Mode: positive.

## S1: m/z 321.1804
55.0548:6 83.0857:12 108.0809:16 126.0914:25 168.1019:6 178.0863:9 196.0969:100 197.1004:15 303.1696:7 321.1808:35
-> Ion formula probably C17H25N2O4+. Estimated probability 0.81. tR 161 s.
Peak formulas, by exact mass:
321.1808 C17H25N2O4+ (precursor)
303.1696 C17H23N2O3+ loss of H2O
196.0969 C10H14NO3+ loss of C7H11NO
178.0863 C10H12NO2+ loss of C7H13NO2
168.1019 C9H14NO2+ loss of C8H11NO2
126.0914 C7H12NO+ loss of C10H13NO3
108.0809 C7H10N+
83.0857 C6H11+
55.0548 C4H7+

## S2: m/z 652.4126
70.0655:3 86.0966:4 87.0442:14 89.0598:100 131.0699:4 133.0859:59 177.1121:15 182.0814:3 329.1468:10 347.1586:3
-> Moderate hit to HO-PEG14-OH, C(COCCOCCOCCOCCOCCOCCOCCOCCOCCOCCOCCOCCO)OCCO; C28H58O15 as [M+NH4]+. The formula is firmer than the structure. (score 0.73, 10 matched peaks). tR 159 s.
Peak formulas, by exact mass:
177.1121 C8H17O4+
133.0859 C6H13O3+
131.0699 C6H11O3+
89.0598 C4H9O2+
87.0442 C4H7O2+

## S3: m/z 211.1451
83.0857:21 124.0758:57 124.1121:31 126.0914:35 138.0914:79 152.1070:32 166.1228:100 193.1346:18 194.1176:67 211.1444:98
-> Composition C11H19N2O2+; not identified further. Estimated probability 0.98. tR 163 s.
Peak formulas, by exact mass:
211.1444 C11H19N2O2+ (precursor)
194.1176 C11H16NO2+ loss of NH3
193.1346 C11H17N2O+ loss of H2O
166.1228 C10H16NO+ loss of CH3NO
152.1070 C9H14NO+ loss of C2H5NO
138.0914 C8H12NO+ loss of C3H7NO
126.0914 C7H12NO+ loss of C4H7NO
124.1121 C8H14N+ loss of C3H5NO2
124.0758 C7H10NO+ loss of C4H9NO
83.0857 C6H11+ loss of C5H8N2O2

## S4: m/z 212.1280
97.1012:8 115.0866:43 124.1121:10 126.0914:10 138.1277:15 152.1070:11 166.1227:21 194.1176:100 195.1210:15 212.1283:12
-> Composition C11H18NO3+; not identified further. Estimated probability 0.99. tR 155 s.
Peak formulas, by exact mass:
212.1283 C11H18NO3+ (precursor)
194.1176 C11H16NO2+ loss of H2O
166.1227 C10H16NO+ loss of CH2O2
152.1070 C9H14NO+ loss of C2H4O2
138.1277 C9H16N+ loss of C2H2O3
126.0914 C7H12NO+ loss of C4H6O2
124.1121 C8H14N+ loss of C3H4O3
97.1012 C7H13+ loss of C4H5NO3

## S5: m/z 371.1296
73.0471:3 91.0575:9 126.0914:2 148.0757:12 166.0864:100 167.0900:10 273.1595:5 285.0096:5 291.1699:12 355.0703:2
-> Unknown. tR 154 s.

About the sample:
Species: Rattus norvegicus
Mass spectrometer: Q Exactive
Preparation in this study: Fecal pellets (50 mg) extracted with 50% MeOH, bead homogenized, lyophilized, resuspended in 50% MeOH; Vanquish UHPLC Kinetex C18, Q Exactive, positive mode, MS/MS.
Material: feces
Data set: ONR RatStudy
Tags: Sleep Deprivation
